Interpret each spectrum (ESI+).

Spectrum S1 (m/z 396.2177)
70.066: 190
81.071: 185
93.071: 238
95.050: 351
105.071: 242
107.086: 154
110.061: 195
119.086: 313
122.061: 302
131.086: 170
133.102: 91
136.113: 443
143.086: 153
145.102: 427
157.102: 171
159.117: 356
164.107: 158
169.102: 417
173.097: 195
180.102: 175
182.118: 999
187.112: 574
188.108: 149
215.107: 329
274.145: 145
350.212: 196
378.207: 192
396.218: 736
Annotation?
Ion formula C24H30NO4+; adduct and structure open. Retention time: 761 s.
Peak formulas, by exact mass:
70.066: C4H8N+
81.071: C6H9+
93.071: C7H9+
95.050: C6H7O+
105.071: C8H9+
107.086: C8H11+
110.061: C6H8NO+
119.086: C9H11+
122.061: C7H8NO+
131.086: C10H11+
133.102: C10H13+
136.113: C9H14N+
143.086: C11H11+
145.102: C11H13+
157.102: C12H13+
159.117: C12H15+
164.107: C10H14NO+
169.102: C13H13+
173.097: C12H13O+
180.102: C10H14NO2+
182.118: C10H16NO2+
187.112: C13H15O+
188.108: C12H14NO+
215.107: C14H15O2+ (loss of C10H15NO2)
274.145: C16H20NO3+ (loss of C8H10O)
350.212: C23H28NO2+ (loss of CH2O2)
378.207: C24H28NO3+ (loss of H2O)
396.218: C24H30NO4+ (precursor)

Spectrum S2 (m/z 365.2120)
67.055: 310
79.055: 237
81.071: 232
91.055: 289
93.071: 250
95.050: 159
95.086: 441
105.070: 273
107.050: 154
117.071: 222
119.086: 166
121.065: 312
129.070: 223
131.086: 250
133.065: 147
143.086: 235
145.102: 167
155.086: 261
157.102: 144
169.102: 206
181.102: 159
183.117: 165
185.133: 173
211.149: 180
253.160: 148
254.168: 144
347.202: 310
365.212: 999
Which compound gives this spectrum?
Ion formula C24H29O3+; adduct and structure open. Retention time: 760 s.
Peak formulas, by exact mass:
67.055: C5H7+
79.055: C6H7+
81.071: C6H9+
91.055: C7H7+
93.071: C7H9+
95.050: C6H7O+
95.086: C7H11+
105.070: C8H9+
107.050: C7H7O+
117.071: C9H9+
119.086: C9H11+
121.065: C8H9O+
129.070: C10H9+
131.086: C10H11+
133.065: C9H9O+
143.086: C11H11+
145.102: C11H13+
155.086: C12H11+
157.102: C12H13+
169.102: C13H13+ (loss of C11H16O3)
181.102: C14H13+ (loss of C10H16O3)
183.117: C14H15+ (loss of C10H14O3)
185.133: C14H17+ (loss of C10H12O3)
211.149: C16H19+ (loss of C8H10O3)
253.160: C18H21O+ (loss of C6H8O2)
254.168: C18H22O+•
347.202: C24H27O2+ (loss of H2O)
365.212: C24H29O3+ (precursor)

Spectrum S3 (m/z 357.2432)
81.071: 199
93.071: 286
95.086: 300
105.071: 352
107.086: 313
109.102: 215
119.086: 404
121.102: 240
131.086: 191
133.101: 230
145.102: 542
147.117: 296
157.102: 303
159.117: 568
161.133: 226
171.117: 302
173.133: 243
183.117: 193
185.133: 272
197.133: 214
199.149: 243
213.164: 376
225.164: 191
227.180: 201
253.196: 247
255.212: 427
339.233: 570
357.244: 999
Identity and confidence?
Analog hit: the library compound | CC(=O)OC1CCC2(C)C3CCC4(C)C(CC5CCCCC54C(C)=O)C3CC3OC32C1 | [M+H-H2O]+ | delta -54.0470 | -C4H6. Ion formula C23H33O3+. The link is tentative. Retention time: 762 s.
Peak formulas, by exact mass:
81.071: C6H9+
93.071: C7H9+
95.086: C7H11+
105.071: C8H9+
107.086: C8H11+
109.102: C8H13+
119.086: C9H11+
121.102: C9H13+
131.086: C10H11+
133.101: C10H13+
145.102: C11H13+
147.117: C11H15+
157.102: C12H13+
159.117: C12H15+ (loss of C11H18O3)
161.133: C12H17+ (loss of C11H16O3)
171.117: C13H15+ (loss of C10H18O3)
173.133: C13H17+ (loss of C10H16O3)
183.117: C14H15+ (loss of C9H18O3)
185.133: C14H17+ (loss of C9H16O3)
197.133: C15H17+ (loss of C8H16O3)
199.149: C15H19+ (loss of C8H14O3)
213.164: C16H21+ (loss of C7H12O3)
227.180: C17H23+ (loss of C6H10O3)
253.196: C19H25+ (loss of C4H8O3)
255.212: C19H27+ (loss of C4H6O3)
339.233: C23H31O2+ (loss of H2O)
357.244: C23H33O3+ (precursor)

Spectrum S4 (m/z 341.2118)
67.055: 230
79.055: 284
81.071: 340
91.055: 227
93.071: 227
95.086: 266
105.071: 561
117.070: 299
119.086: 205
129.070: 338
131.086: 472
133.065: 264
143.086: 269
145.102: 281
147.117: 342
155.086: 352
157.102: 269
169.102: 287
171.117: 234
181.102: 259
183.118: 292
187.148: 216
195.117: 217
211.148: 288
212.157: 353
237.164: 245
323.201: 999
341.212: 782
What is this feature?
Ion formula C22H29O3+; adduct and structure open. Retention time: 759 s.
Peak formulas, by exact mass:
67.055: C5H7+
79.055: C6H7+
81.071: C6H9+
91.055: C7H7+
93.071: C7H9+
95.086: C7H11+
105.071: C8H9+
117.070: C9H9+
119.086: C9H11+
129.070: C10H9+
131.086: C10H11+
133.065: C9H9O+
143.086: C11H11+ (loss of C11H18O3)
145.102: C11H13+ (loss of C11H16O3)
147.117: C11H15+ (loss of C11H14O3)
155.086: C12H11+ (loss of C10H18O3)
157.102: C12H13+ (loss of C10H16O3)
169.102: C13H13+ (loss of C9H16O3)
171.117: C13H15+ (loss of C9H14O3)
181.102: C14H13+ (loss of C8H16O3)
183.118: C14H15+ (loss of C8H14O3)
187.148: C14H19+ (loss of C8H10O3)
195.117: C15H15+ (loss of C7H14O3)
211.148: C16H19+ (loss of C6H10O3)
212.157: C16H20+•
237.164: C18H21+ (loss of C4H8O3)
323.201: C22H27O2+ (loss of H2O)
341.212: C22H29O3+ (precursor)

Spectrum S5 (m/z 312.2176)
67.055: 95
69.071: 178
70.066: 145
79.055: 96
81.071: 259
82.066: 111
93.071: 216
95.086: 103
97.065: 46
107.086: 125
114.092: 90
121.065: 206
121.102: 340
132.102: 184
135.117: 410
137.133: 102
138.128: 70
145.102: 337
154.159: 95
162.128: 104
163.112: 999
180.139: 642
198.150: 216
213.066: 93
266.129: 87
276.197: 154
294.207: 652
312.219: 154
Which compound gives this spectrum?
Ion formula C17H30NO4+; adduct and structure open. Retention time: 762 s.
Peak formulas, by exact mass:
67.055: C5H7+
69.071: C5H9+
70.066: C4H8N+
79.055: C6H7+
81.071: C6H9+
82.066: C5H8N+
93.071: C7H9+
95.086: C7H11+
97.065: C6H9O+
107.086: C8H11+
114.092: C6H12NO+ (loss of C11H18O3)
121.065: C8H9O+ (loss of C9H21NO3)
121.102: C9H13+ (loss of C8H17NO4)
132.102: C6H14NO2+ (loss of C11H16O2)
135.117: C10H15+ (loss of C7H15NO4)
137.133: C10H17+ (loss of C7H13NO4)
138.128: C9H16N+ (loss of C8H14O4)
145.102: C11H13+ (loss of C6H17NO4)
154.159: C10H20N+ (loss of C7H10O4)
162.128: C11H16N+ (loss of C6H14O4)
163.112: C11H15O+ (loss of C6H15NO3)
180.139: C11H18NO+ (loss of C6H12O3)
198.150: C11H20NO2+ (loss of C6H10O2)
276.197: C17H26NO2+ (loss of 2 H2O)
294.207: C17H28NO3+ (loss of H2O)
312.219: C17H30NO4+ (precursor)

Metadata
Organism or sample type: Bacillus amyloliquefaciens
Acquired on: Q Exactive
Preparation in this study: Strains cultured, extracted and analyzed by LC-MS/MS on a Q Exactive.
Strain: GZYCT-4
Title: Tiny Earth JGI strains Batch 1
